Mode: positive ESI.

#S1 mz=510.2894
97.101 <35> = C7H13+, 121.101 <49>, 125.096 <78>, 149.096 <32> = C10H13O+, 167.107 <31> = C10H15O2+, 189.112 <73> = C9H17O4+, 227.128 <100> = C12H19O4+, 245.138 <97> = C12H21O5+
305.159 <59> = C14H25O7+, 475.253 <61> = C23H39O10+ loss of H2O + NH3
Likely formula C23H40O11 ([M+NH4]+, ion C23H44NO11+). Confidence 1.00. Elutes at 3.5 min.

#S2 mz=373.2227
55.055 <40> = C4H7+, 83.086 <100> = C6H11+, 97.101 <57> = C7H13+, 107.086 <20> = C8H11+, 111.081 <48> = C7H11O+, 125.096 <55>, 129.091 <19> = C7H13O2+, 175.097 <49> = C8H15O4+
189.112 <27> = C9H17O4+, 373.224 <34> = C19H33O7+ precursor
Ion formula probably C19H33O7+. Confidence 0.88. Elutes at 3.5 min.

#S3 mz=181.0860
56.965 <22>, 93.070 <12>, 97.991 <9>, 99.044 <38> = C5H7O2+ loss of C5H6O, 107.049 <9>, 107.086 <18> = C8H11+ loss of C2H2O3, 121.065 <25> = C8H9O+ loss of C2H4O2, 135.081 <100>
163.076 <48> = C10H11O2+ loss of H2O, 181.086 <35> = C10H13O3+ precursor
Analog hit: Phloroglucinol | Oc1cc(O)cc(O)c1 | [M+H]+ | delta +54.0470 | +C4H6. Likely C10H12O3, observed as [M+H]+. The formula is firmer than the structure. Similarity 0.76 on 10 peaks. Elutes at 3.5 min.

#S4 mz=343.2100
81.070 <73> = C6H9+, 93.070 <63> = C7H9+, 95.086 <100> = C7H11+, 99.044 <85> = C5H7O2+, 111.080 <66> = C7H11O+, 123.080 <84>, 125.096 <70>, 137.096 <64> = C9H13O+
289.179 <59> = C18H25O3+ loss of 3 H2O, 307.190 <63> = C18H27O4+ loss of 2 H2O
Composition C18H31O6+; not identified further. This ion alone may not settle the call. Confidence 0.94. Elutes at 3.5 min.

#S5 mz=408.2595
83.086 <58> = C6H11+, 97.101 <34> = C7H13+, 111.081 <36> = C7H11O+, 125.096 <49>, 175.097 <55> = C8H15O4+, 203.128 <40> = C10H19O4+, 217.144 <44> = C11H21O4+, 231.123 <44> = C11H19O5+
245.138 <58> = C12H21O5+, 373.222 <100> = C19H33O7+ loss of H2O + NH3
Likely formula C19H34O8 ([M+NH4]+, ion C19H38NO8+). Confidence 0.99. Elutes at 3.5 min.

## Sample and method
Organism: Homo sapiens
MS platform: Q Exactive
This injection: clinical group: healthy; material: vagina; extract: ethanol-water (9:1); method: C18 positive ESI, Q Exactive
Study: Amerindians UrbanizationGradient
